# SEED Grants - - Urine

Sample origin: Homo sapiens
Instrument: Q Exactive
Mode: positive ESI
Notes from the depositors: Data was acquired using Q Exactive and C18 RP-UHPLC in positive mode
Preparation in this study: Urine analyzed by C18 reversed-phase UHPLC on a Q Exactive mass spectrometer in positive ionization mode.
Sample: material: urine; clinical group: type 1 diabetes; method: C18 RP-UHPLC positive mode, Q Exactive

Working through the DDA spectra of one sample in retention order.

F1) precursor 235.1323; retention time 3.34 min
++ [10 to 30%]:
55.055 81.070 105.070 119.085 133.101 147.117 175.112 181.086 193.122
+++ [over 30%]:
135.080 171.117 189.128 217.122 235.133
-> Ion formula C14H19O3+; adduct and structure open.

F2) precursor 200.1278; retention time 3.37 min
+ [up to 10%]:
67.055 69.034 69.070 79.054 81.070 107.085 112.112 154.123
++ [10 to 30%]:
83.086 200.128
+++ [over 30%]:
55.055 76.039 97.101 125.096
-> Ion formula C10H18NO3+; adduct and structure open. Likely class: Carboxylic acids and derivatives.

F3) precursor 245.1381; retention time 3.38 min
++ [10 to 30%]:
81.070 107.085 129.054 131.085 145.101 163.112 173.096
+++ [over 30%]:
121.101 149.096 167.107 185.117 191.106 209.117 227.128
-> Ion formula C12H21O5+; adduct and structure open.

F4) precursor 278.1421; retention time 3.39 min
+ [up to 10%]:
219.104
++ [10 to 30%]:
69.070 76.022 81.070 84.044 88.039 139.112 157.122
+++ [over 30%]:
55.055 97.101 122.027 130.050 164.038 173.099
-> Ion C12H24NO4S+, likely [M+H]+ of C12H23NO4S; structure open. Likely class: Carboxylic acids and derivatives.

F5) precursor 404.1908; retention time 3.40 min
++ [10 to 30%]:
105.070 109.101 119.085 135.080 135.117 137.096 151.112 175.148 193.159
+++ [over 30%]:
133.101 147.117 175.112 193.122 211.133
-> Ion C18H30NO9+, likely [M+NH4]+ of C18H26O9; structure open.

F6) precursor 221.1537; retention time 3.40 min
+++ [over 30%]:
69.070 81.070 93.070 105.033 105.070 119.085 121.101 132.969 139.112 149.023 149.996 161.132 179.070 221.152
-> Ion formula C14H21O2+; adduct and structure open.

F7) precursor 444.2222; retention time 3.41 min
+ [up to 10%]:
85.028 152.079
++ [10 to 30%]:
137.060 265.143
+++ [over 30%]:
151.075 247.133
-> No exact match. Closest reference: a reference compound, COc1c(CCC(=O)O)cccc1OC1OC(CO)C(O)C(O)C1O ([M+NH4]+ 376.1602), shifted by +68.0626 (+C5H8). Likely C21H30O9, observed as [M+NH4]+. The scaffold is a hypothesis.

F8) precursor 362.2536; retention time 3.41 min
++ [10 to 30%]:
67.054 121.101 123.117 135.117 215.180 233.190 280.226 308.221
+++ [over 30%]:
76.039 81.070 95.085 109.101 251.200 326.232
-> Ion C18H36NO6+, likely [M+H]+ of C18H35NO6; structure open. Likely class: Carboxylic acids and derivatives.
Structure candidates for C18H35NO6 [M+H]+, most likely first: O=C(O)CNC(=O)CCCCCCCC(O)C(O)CCCCCCO (in silico) 16% | other 84%
